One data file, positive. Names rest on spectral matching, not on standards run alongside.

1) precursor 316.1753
86.0969 (98) C5H12N+, 95.0859 (22), 138.1277 (53) C9H16N+, 157.1334 (66), 166.1226 (999) C10H16NO+, 184.1334 (37), 185.1283 (20), 194.1176 (201) C11H16NO2+, 298.1647 (41) C15H24NO5+ loss of H2O, 316.1747 (214) C15H26NO6+ (precursor)
Annotation?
Best ion formula, uncertain: C15H26NO6+. (p = 0.60). RT = 2.6 min.
Possible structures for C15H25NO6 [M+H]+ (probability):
  O=C(CN1CC2(CCCCC2)CC1=O)OCC(O)C(O)CO (in silico) (0.14)
  not listed (0.86)

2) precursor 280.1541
55.0186 (39), 97.0289 (178) C5H5O2+, 109.0287 (71) C6H5O2+, 109.1014 (22), 119.0857 (28), 137.0964 (27), 138.1276 (44) C9H16N+, 154.1227 (92) C9H16NO+, 166.1226 (999) C10H16NO+, 178.1228 (29), 234.1489 (29), 250.1436 (106) C14H20NO3+ loss of CH2O, 262.1436 (777) C15H20NO3+ loss of H2O, 280.1541 (380) C15H22NO4+ (precursor)
Which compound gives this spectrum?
Ion formula C15H22NO4+; adduct and structure open. (p = 0.99). RT = 2.6 min

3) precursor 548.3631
87.0446 (83) C4H7O2+, 89.0602 (999) C4H9O2+, 131.0704 (35), 133.0860 (672) C6H13O3+, 175.0963 (24), 177.1121 (199) C8H17O4+, 221.1383 (36), 503.3063 (70) C22H47O12+ loss of C2H7N, 548.3646 (41) C24H54NO12+ (precursor)
Best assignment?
Ion C24H54NO12+, likely [M+NH4]+ of C24H50O12; structure open. (p = 0.95). RT = 2.7 min.
Possible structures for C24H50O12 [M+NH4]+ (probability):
  CCOCCOCCOCCOCCOCCOCCOCCOCCOCCOCCOCCO (in silico) (0.13)
  not listed (0.87)

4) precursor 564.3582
70.0658 (65), 72.0814 (41), 84.0811 (35), 86.0968 (77), 87.0446 (92) C4H7O2+, 89.0602 (999) C4H9O2+, 120.0808 (22), 129.1023 (31), 131.0703 (33), 133.0859 (605) C6H13O3+, 136.0755 (20), 177.1122 (149) C8H17O4+, 221.1377 (23), 503.3043 (76)
Annotation?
Ion formula C24H54NO13+; adduct and structure open. Class: Organooxygen compounds. (p = 1.00). RT = 2.7 min

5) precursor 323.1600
70.0657 (40), 84.0813 (27), 86.0970 (75) C5H12N+, 120.0810 (54) C8H10N+, 124.0758 (365) C7H10NO+, 136.0759 (104) C8H10NO+, 164.0706 (999) C9H10NO2+, 182.0811 (905) C9H12NO3+, 306.1324 (33)
What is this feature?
Best ion formula, uncertain: C16H23N2O5+. (p = 0.51). RT = 2.7 min

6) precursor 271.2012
55.0551 (64) C4H7+, 72.0814 (999) C4H10N+, 83.0497 (110) C5H7O+, 84.0812 (24), 120.0810 (23), 137.0963 (31), 154.1225 (520) C9H16NO+, 156.0114 (51), 172.1331 (497) C9H18NO2+ loss of C5H9NO, 236.1645 (210) C14H22NO2+ loss of H2O + NH3, 253.1906 (205) C14H25N2O2+ loss of H2O, 271.2013 (351) C14H27N2O3+ (precursor)
What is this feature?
Ion C14H27N2O3+, likely [M+H]+ of C14H26N2O3; structure open. Class: Carboxylic acids and derivatives. (p = 0.97). RT = 2.7 min.
Possible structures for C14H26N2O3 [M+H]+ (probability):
  CC(C)C(N)C(=O)NCC1(CC(=O)O)CCCCC1 (0.30)
  not listed (0.70)

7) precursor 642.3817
70.0658 (448) C4H8N+, 74.0607 (258) C3H8NO+, 84.0450 (220) C4H6NO+, 86.0970 (922) C5H12N+, 101.0714 (340) C4H9N2O+, 129.0659 (86) C5H9N2O2+, 187.1078 (999) C8H15N2O3+, 196.1448 (290) C10H18N3O+, 197.1286 (388) C10H17N2O2+, 214.1548 (285) C10H20N3O2+, 215.1389 (94) C10H19N2O3+, 224.1388 (142) C11H18N3O2+, 225.1232 (375) C11H17N2O3+, 242.1497 (531) C11H20N3O3+, 307.1762 (176), 308.1601 (147) C15H22N3O4+, 325.1869 (678), 326.1702 (176) C13H22N6O4+•, 343.1976 (339), 420.2605 (100), 438.2703 (355), 456.2815 (150) C21H38N5O6+
What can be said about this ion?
Ion C29H52N7O9+, likely [M+H]+ of C29H51N7O9; structure open. (p = 0.98). RT = 2.7 min

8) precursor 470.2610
70.0658 (52) C4H8N+, 72.0814 (195) C4H10N+, 83.0610 (52) C4H7N2+, 84.0449 (463) C4H6NO+, 86.0969 (236) C5H12N+, 101.0713 (999) C4H9N2O+, 120.0810 (33), 129.0659 (115) C5H9N2O2+, 129.1024 (36), 132.1020 (180) C6H14NO2+, 155.1179 (36), 183.1128 (650) C9H15N2O2+, 196.1450 (31), 197.1285 (221) C10H17N2O2+, 211.1077 (237) C10H15N2O3+, 228.1344 (84) C10H18N3O3+, 229.1545 (35), 242.1497 (328) C11H20N3O3+, 243.1337 (288) C11H19N2O4+, 260.1605 (77) C11H22N3O4+, 311.1707 (36), 339.1661 (419) C15H23N4O5+
Best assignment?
Ion C21H36N5O7+, likely [M+H]+ of C21H35N5O7; structure open. Class: Polypeptides. (p = 0.96). RT = 2.8 min

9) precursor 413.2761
70.0658 (778) C4H8N+, 72.0814 (41) C4H10N+, 84.0813 (26), 86.0970 (252) C5H12N+, 87.0445 (121) C4H7O2+, 89.0602 (29), 120.0811 (23), 157.1336 (131) C8H17N2O+, 183.1495 (31), 185.1284 (41) C9H17N2O2+, 229.1546 (999) C11H21N2O3+
Annotation?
Ion C20H37N4O5+, likely [M+H]+ of C20H36N4O5; structure open. (p = 0.99). RT = 2.8 min

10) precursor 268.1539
97.0288 (206) C5H5O2+, 137.0960 (23), 138.1276 (58) C9H16N+, 154.1225 (419) C9H16NO+, 166.1226 (999) C10H16NO+, 232.1329 (76) C14H18NO2+ loss of 2 H2O, 250.1193 (71), 250.1434 (930) C14H20NO3+ loss of H2O, 268.1540 (270) C14H22NO4+ (precursor)
Best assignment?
Ion C14H22NO4+, likely [M+H]+ of C14H21NO4; structure open. (p = 0.96). RT = 2.8 min

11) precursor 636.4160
70.0658 (31), 86.0970 (21), 87.0446 (130) C4H7O2+, 89.0602 (999) C4H9O2+, 131.0703 (43) C6H11O3+, 133.0860 (715) C6H13O3+, 175.0968 (29), 177.1121 (219) C8H17O4+, 221.1380 (29), 591.3571 (26), 636.4163 (23) C28H62NO14+ (precursor)
What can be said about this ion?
Ion C28H62NO14+, likely [M+NH4]+ of C28H58O14; structure open. (p = 0.94). RT = 2.8 min.
Possible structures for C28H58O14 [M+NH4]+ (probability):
  CCOCCOCCOCCOCCOCCOCCOCCOCCOCCOCCOCCOCCOCCO (0.19)
  OCCOCCOCCOCCOCCOCCOCCCCOCCOCCOCCOCCOCCOCCO (in silico) (0.13)
  not listed (0.68)

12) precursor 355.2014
58.0659 (39) C3H8N+, 60.0816 (149) C3H10N+, 70.0658 (16) C4H8N+, 86.0970 (20) C5H12N+, 103.0547 (79) C8H7+, 105.0703 (150) C8H9+, 120.0810 (172) C8H10N+, 131.0491 (64) C9H7O+, 146.0601 (367) C9H8NO+, 164.0705 (22) C9H10NO2+, 166.0861 (65) C9H12NO2+, 174.0549 (16) C10H8NO2+, 192.0657 (65) C10H10NO3+, 194.0813 (15) C10H12NO3+, 208.1122 (17) C15H14N+, 222.1277 (56) C16H16N+, 250.1219 (52), 254.1174 (36) C16H16NO2+, 268.1328 (60) C17H18NO2+ loss of C4H9NO, 296.1273 (31), 309.1965 (17) C20H25N2O+ loss of CH2O2, 355.2016 (999) C21H27N2O3+ (precursor)
Annotation?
Ion formula C21H27N2O3+; adduct and structure open. (p = 0.94). RT = 2.8 min

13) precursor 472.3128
55.0550 (33), 70.0658 (54) C4H8N+, 72.0814 (999) C4H10N+, 84.0449 (32), 84.0814 (35), 86.0970 (333) C5H12N+, 101.0714 (24), 117.1025 (320) C5H13N2O+, 120.0812 (51) C8H10N+, 129.1024 (42) C6H13N2O+, 132.1020 (73) C6H14NO2+, 194.0814 (87) C10H12NO3+, 196.1449 (37), 197.1285 (36), 200.1391 (39), 211.1075 (212) C10H15N2O3+, 214.1556 (28), 228.1343 (613) C10H18N3O3+, 242.1505 (26), 245.1860 (91) C12H25N2O3+, 341.2189 (82) C16H29N4O4+, 355.2335 (24)
Best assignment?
Ion C22H42N5O6+, likely [M+H]+ of C22H41N5O6; structure open. (p = 0.99). RT = 2.8 min

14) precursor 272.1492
95.0861 (36), 101.0237 (78) C4H5O3+, 109.1016 (26), 154.1226 (999) C9H16NO+, 194.1171 (28), 208.1332 (357) C12H18NO2+ loss of CH2O2 + H2O, 236.1280 (386) C13H18NO3+ loss of 2 H2O, 254.1384 (145) C13H20NO4+ loss of H2O, 272.1492 (46) C13H22NO5+ (precursor)
Identity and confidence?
Ion C13H22NO5+, likely [M+H]+ of C13H21NO5; structure open. (p = 0.99). RT = 2.8 min.
Possible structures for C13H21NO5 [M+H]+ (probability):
  O=C(O)CCC(=O)NCC1(CC(=O)O)CCCCC1 (in silico) (0.20)
  not listed (0.80)

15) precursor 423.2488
70.0658 (40), 72.0813 (21), 86.0969 (55) C5H12N+, 120.0808 (33), 137.0958 (27), 180.1383 (999) C11H18NO+, 198.1489 (608) C11H20NO2+, 208.1331 (111) C12H18NO2+, 387.2273 (131) C22H31N2O4+ loss of 2 H2O, 423.2507 (131) C22H35N2O6+ (precursor)
Identity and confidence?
Level 4: C22H34N2O6 | [M+H]+. RT = 2.9 min

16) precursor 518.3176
70.0658 (84), 72.0814 (57), 84.0450 (27), 84.0813 (61), 86.0970 (129), 87.0445 (999) C4H7O2+, 89.0602 (190) C4H9O2+, 120.0808 (79), 129.1026 (49), 131.0704 (34), 133.0858 (130) C6H13O3+, 159.0916 (36), 177.1120 (37), 219.1235 (26)
Annotation?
Ion C22H48NO12+, likely [M+NH4]+ of C22H44O12; structure open. (p = 0.96). RT = 2.9 min.
Possible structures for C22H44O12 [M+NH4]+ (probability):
  CC(=O)OCCOCCOCCOCCOCCOCCOCCOCCOCCOCCO (in silico) (0.21)
  COC(=O)CCOCCOCCOCCOCCOCCOCCOCCOCCOCCO (0.03)
  not listed (0.76)

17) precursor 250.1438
97.0288 (364) C5H5O2+, 137.0962 (27), 138.1278 (81) C9H16N+, 154.1226 (402) C9H16NO+ loss of C5H4O2, 164.1068 (29), 166.1226 (999) C10H16NO+ loss of C4H4O2, 204.1382 (31), 208.1331 (27), 232.1329 (109) C14H18NO2+ loss of H2O, 250.1436 (991) C14H20NO3+ (precursor)
Identity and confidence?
Ion formula C14H20NO3+; adduct and structure open. May be an in-source fragment. (p = 0.99). RT = 2.9 min

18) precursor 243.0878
58.0420 (19), 73.0292 (44), 80.0551 (23), 86.0968 (15), 89.0602 (22), 102.0677 (11), 133.0860 (9), 172.0870 (167) C10H10N3+ loss of C2HNO2, 174.1028 (11), 190.0975 (8), 198.0663 (22) C11H8N3O+ loss of CH3NO, 200.0823 (35) C11H10N3O+ loss of HNCO, 211.2543 (5), 216.0769 (135) C11H10N3O2+ loss of HCN, 218.0932 (9), 243.0877 (999) C12H11N4O2+ (precursor)
Annotation?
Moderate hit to lumichrome, Cc1cc2nc3[nH]c(=O)[nH]c(=O)c3nc2cc1C; C12H10N4O2 as [M+H]+. The formula is firmer than the structure. RT = 3.0 min

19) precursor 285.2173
69.0706 (23), 86.0970 (999) C5H12N+, 97.0653 (115) C6H9O+, 137.0962 (44) C9H13O+, 154.1226 (668) C9H16NO+, 166.1229 (35), 167.1262 (69), 172.1331 (539) C9H18NO2+, 249.1965 (23), 250.1801 (315) C15H24NO2+ loss of H2O + NH3, 267.1420 (21), 267.2065 (185) C15H27N2O2+ loss of H2O, 285.2172 (377) C15H29N2O3+ (precursor)
Annotation?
Ion C15H29N2O3+, likely [M+H]+ of C15H28N2O3; structure open. (p = 0.98). RT = 3.0 min.
Possible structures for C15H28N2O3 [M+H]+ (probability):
  CC(C)CC(N)C(=O)NCC1(CC(=O)O)CCCCC1 (0.32)
  not listed (0.68)

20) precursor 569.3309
70.0658 (153) C4H8N+, 72.0815 (175) C4H10N+, 84.0449 (374) C4H6NO+, 84.0815 (41) C5H10N+, 86.0969 (423) C5H12N+, 101.0713 (899) C4H9N2O+, 118.0863 (126) C5H12NO2+, 120.0810 (86) C8H10N+, 129.0659 (98) C5H9N2O2+, 183.1128 (382) C9H15N2O2+, 187.1074 (38), 196.1449 (40), 197.1292 (84) C10H17N2O2+, 211.1079 (308) C10H15N2O3+, 214.1567 (40), 228.1346 (84) C10H18N3O3+, 231.1699 (156) C11H23N2O3+, 311.1723 (54) C14H23N4O4+, 339.1662 (999) C15H23N4O5+, 341.2199 (45), 424.2565 (46) C20H34N5O5+, 452.2522 (90)
What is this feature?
Ion C26H45N6O8+, likely [M+H]+ of C26H44N6O8; structure open. (p = 0.94). RT = 3.0 min.
Possible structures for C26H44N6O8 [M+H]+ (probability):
  CCC(C)C(NC(=O)C(CCC(N)=O)NC(=O)C(NC(=O)C1CCC(=O)N1)C(C)C)C(=O)NC(C(=O)O)C(C)C (in silico) (0.06)
  CC(C)CC(NC(=O)C(CCC(N)=O)NC(=O)C(NC(=O)C1CCC(=O)N1)C(C)C)C(=O)NC(C(=O)O)C(C)C (in silico) (0.05)
  not listed (0.89)

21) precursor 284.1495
86.0971 (41) C5H12N+, 95.0860 (25), 137.0965 (34), 138.1278 (77) C9H16N+, 154.1224 (143) C9H16NO+, 166.1226 (999) C10H16NO+, 180.1382 (458) C11H18NO+, 198.1488 (822) C11H20NO2+ loss of C3H2O3, 238.1436 (75) C13H20NO3+ loss of CH2O2, 240.1594 (159) C13H22NO3+ loss of CO2, 248.1275 (43) C14H18NO3+ loss of 2 H2O, 266.1386 (170) C14H20NO4+ loss of H2O, 284.1499 (151) C14H22NO5+ (precursor)
Annotation?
Best ion formula, uncertain: C14H22NO5+. (p = 0.83). RT = 3.0 min

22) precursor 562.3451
70.0658 (183), 72.0813 (107), 74.0607 (24), 84.0451 (28), 84.0814 (48), 86.0970 (195), 87.0446 (999) C4H7O2+, 89.0602 (233) C4H9O2+, 102.0555 (25), 116.0713 (23), 120.0808 (95), 129.1026 (73), 131.0706 (43) C6H11O3+, 133.0860 (156) C6H13O3+, 136.0759 (46), 177.1116 (38), 199.1272 (23), 215.1387 (26), 219.1237 (25), 229.1551 (31), 512.2102 (28), 541.5447 (20)
Best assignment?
Ion C24H52NO13+, likely [M+NH4]+ of C24H48O13; structure open. (p = 0.94). RT = 3.0 min.
Possible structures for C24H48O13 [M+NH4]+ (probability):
  CC(=O)OCCOCCOCCOCCOCCOCCOCCOCCOCCOCCOCCO (in silico) (0.22)
  not listed (0.78)

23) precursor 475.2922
70.0658 (764) C4H8N+, 72.0814 (136) C4H10N+, 86.0969 (23), 120.0809 (218) C8H10N+, 219.1492 (108) C13H19N2O+, 229.1546 (999) C11H21N2O3+, 247.1437 (31)
What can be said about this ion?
Ion formula C25H39N4O5+; adduct and structure open. (p = 1.00). RT = 3.0 min

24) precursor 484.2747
56.0501 (95) C3H6N+, 70.0658 (343) C4H8N+, 72.0817 (109) C4H10N+, 83.0609 (88) C4H7N2+, 84.0449 (575) C4H6NO+, 84.0813 (105) C5H10N+, 86.0970 (776) C5H12N+, 95.0610 (78) C5H7N2+, 101.0714 (999) C4H9N2O+, 110.0716 (426) C5H8N3+, 120.0811 (322) C8H10N+, 129.0665 (110) C5H9N2O2+, 129.1023 (188) C6H13N2O+, 132.1019 (214) C6H14NO2+, 156.0768 (183) C6H10N3O2+, 180.1020 (107) C10H14NO2+, 197.1287 (885) C10H17N2O2+, 225.1237 (304) C11H17N2O3+, 242.1499 (424) C11H20N3O3+, 243.1339 (215) C11H19N2O4+, 353.1813 (512) C16H25N4O5+, 438.2966 (207)
What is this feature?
Ion formula C22H38N5O7+; adduct and structure open. (p = 0.94). RT = 3.0 min

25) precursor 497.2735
56.0501 (17), 70.0658 (99) C4H8N+, 72.0814 (49) C4H10N+, 79.9178 (15), 84.0450 (16), 86.0969 (92) C5H12N+, 120.0811 (51) C8H10N+, 136.0763 (20), 138.0524 (122) C5H9NNaO2+, 148.9862 (16), 154.1228 (18), 180.1024 (21) C10H14NO2+, 188.0686 (46) C9H11NNaO2+, 198.0535 (47) C10H9NNaO2+, 199.0586 (17), 251.1371 (33) C11H20N2NaO3+, 287.1367 (339) C14H20N2NaO3+, 348.6727 (21), 384.1892 (516) C19H27N3NaO4+, 409.4015 (18), 477.1661 (19), 497.2732 (999) C25H38N4NaO5+ (precursor)
Annotation?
Ion C25H38N4NaO5+, likely [M+Na]+ of C25H38N4O5; structure open. (p = 0.98). RT = 3.0 min.
Possible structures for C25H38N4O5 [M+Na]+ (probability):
  CCC(C)C(NC(=O)C1CCCN1C(=O)C(Cc1ccccc1)NC(=O)C(N)C(C)C)C(=O)O (in silico) (0.07)
  CC(C)CC(NC(=O)C1CCCN1C(=O)C(Cc1ccccc1)NC(=O)C(N)C(C)C)C(=O)O (in silico) (0.06)
  not listed (0.87)

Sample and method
Sample origin: Homo sapiens
Mass spectrometer: Q Exactive
Study design: Pilot study of an anti-inflammatory diet in patients with active rheumatoid arthritis. Plasma and fecal samples were collected from each patient at three time points (T1, T2, T3) during the diet. Food items and blanks were also run.
Run details: method: C18 reverse phase, ESI positive, Q Exactive; time: visit T3; material: feces; treatment: anti-inflammatory diet; extract: methanol-water (1:1); clinical group: rheumatoid arthritis
Study: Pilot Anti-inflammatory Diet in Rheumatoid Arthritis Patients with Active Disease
